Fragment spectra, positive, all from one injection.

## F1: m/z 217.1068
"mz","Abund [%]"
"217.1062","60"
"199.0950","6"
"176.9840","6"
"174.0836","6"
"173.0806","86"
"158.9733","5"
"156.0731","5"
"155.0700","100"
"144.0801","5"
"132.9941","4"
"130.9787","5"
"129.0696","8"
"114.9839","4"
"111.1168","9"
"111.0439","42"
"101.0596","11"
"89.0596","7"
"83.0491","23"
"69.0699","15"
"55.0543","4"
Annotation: The ion is C10H17O5+. Confidence 0.99. Eluted at 319 s.

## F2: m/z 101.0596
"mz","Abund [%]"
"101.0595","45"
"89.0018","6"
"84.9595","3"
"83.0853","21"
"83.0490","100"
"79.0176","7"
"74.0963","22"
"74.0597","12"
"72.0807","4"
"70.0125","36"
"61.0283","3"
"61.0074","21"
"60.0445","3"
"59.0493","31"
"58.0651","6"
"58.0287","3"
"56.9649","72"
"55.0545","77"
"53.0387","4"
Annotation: C5H9O2+; most likely C5H8O2 as [M+H]+. No structure assigned. Confidence 0.96. Eluted at 324 s.
Candidates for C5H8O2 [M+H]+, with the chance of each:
Acetylacetone, CC(=O)CC(C)=O 0.18
3,3-Dimethylacrylic acid, CC(C)=CC(=O)O 0.06
Glutaraldehyde, O=CCCCC=O 0.05
Gamma-Valerolactone, CC1CCC(=O)O1 0.05
4-Oxopentanal, CC(=O)CCC=O 0.04
not listed 0.62

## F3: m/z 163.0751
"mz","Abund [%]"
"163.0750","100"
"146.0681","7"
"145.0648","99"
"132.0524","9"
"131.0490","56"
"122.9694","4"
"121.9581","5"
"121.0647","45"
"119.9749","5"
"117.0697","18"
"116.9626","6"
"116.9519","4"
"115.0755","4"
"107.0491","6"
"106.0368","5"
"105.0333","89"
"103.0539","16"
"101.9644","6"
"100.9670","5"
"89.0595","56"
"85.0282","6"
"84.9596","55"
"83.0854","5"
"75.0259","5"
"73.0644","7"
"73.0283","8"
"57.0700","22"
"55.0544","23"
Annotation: The ion is C10H11O2+. May be an in-source fragment. Confidence 1.00. Eluted at 324 s.

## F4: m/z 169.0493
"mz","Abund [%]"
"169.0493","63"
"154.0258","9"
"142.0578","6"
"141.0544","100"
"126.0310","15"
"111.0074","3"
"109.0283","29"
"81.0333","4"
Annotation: C8H9O4+; most likely C8H8O4 as [M+H]+. No structure assigned. Confidence 0.84. Eluted at 317 s.
Candidates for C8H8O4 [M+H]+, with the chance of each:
2,6-Dimethoxyquinone, COC1=CC(=O)C=C(OC)C1=O 0.30
2,5-Dimethoxy-1,4-benzoquinone, COC1=CC(=O)C(OC)=CC1=O 0.17
4,5-dimethoxycyclohexa-3,5-diene-1,2-dione, COC1=CC(=O)C(=O)C=C1OC 0.09
3,5-dimethoxycyclohexa-3,5-diene-1,2-dione, COC1=CC(=O)C(=O)C(OC)=C1 0.05
not listed 0.39

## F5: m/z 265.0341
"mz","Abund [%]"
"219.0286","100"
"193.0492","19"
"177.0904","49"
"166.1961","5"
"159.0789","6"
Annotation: The ion is C12H9O7+. Confidence 0.93. Eluted at 325 s.

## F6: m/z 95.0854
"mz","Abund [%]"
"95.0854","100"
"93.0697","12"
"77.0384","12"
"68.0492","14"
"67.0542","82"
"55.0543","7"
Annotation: The ion is C7H11+. Confidence 0.99. Eluted at 320 s.

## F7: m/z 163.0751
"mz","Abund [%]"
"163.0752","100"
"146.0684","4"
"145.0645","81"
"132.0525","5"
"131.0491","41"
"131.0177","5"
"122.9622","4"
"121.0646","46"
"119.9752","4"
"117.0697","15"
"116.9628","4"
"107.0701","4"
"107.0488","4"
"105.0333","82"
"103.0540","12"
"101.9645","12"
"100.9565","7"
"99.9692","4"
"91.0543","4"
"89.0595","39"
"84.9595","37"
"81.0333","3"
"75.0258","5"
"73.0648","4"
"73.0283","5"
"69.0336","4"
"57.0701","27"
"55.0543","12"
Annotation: The ion is C10H11O2+. Confidence 1.00. Eluted at 314 s.

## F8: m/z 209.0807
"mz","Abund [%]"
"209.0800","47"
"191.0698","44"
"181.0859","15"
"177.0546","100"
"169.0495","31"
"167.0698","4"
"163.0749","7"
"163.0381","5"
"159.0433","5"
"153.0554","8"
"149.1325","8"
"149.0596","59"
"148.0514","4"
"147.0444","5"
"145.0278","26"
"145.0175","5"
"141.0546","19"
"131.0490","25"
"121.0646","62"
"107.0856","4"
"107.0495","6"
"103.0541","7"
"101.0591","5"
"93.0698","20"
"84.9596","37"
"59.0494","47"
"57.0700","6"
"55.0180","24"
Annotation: The ion is C11H13O4+. Confidence 1.00. Eluted at 312 s.
Candidates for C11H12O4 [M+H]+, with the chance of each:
Sinapaldehyde, COc1cc(C=CC=O)cc(OC)c1O 0.19
Methyl ferulate, COC(=O)C=Cc1ccc(O)c(OC)c1 0.06
not listed 0.75

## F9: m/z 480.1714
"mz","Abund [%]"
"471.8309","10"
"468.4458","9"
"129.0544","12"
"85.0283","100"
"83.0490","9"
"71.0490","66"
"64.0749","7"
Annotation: C19H30NO13+; most likely C19H26O13 as [M+NH4]+. No structure assigned. Likely class: Organooxygen compounds. Confidence 0.96. Eluted at 319 s.

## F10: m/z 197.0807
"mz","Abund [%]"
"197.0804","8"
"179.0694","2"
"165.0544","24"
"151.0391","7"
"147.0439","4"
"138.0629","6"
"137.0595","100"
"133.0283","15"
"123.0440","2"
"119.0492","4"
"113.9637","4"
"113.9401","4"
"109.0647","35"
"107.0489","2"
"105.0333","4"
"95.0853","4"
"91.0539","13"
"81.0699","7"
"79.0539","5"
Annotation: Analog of 1-(2-hydroxy-4,6-dimethoxyphenyl)-2-methoxyethan-1-one (COCC(=O)c1c(O)cc(OC)cc1OC); mass difference -30.0106, -CH2O. (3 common, 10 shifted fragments) So [M+H]+ of C10H12O4. The link is tentative. Eluted at 322 s.

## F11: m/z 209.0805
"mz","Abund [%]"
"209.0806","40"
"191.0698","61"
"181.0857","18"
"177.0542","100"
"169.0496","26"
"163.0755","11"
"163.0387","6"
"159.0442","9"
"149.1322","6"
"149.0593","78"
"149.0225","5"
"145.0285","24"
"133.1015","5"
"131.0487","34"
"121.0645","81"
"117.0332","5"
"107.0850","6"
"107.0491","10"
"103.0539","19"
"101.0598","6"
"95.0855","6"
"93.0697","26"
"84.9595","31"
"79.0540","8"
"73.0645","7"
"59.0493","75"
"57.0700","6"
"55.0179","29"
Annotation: The ion is C11H13O4+. Confidence 1.00. Eluted at 323 s.

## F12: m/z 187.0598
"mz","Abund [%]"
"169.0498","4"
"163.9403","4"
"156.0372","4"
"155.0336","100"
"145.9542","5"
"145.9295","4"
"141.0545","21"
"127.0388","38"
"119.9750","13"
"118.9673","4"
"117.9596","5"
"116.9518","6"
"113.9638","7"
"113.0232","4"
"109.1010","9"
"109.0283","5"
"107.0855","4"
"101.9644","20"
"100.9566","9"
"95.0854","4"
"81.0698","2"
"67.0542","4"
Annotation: C8H11O5+; most likely C8H10O5 as [M+H]+. No structure assigned. Confidence 0.97. Eluted at 320 s.
Candidates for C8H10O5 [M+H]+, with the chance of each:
methyl 2-(3-methoxy-5-oxo-2H-furan-2-yl)acetate, COC(=O)CC1OC(=O)C=C1OC 0.32
methyl 5-hydroxy-4,5-dimethyl-2-oxofuran-3-carboxylate, COC(=O)C1=C(C)C(C)(O)OC1=O 0.04
not listed 0.64

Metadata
The study covers: Bacteria, Fungi
Mass spectrometer: Q Exactive Plus
Sample metadata: method: reverse phase LC-MS/MS, Q Exactive Plus; extract: 50% methanol soak; material: wood shavings extract
Dataset: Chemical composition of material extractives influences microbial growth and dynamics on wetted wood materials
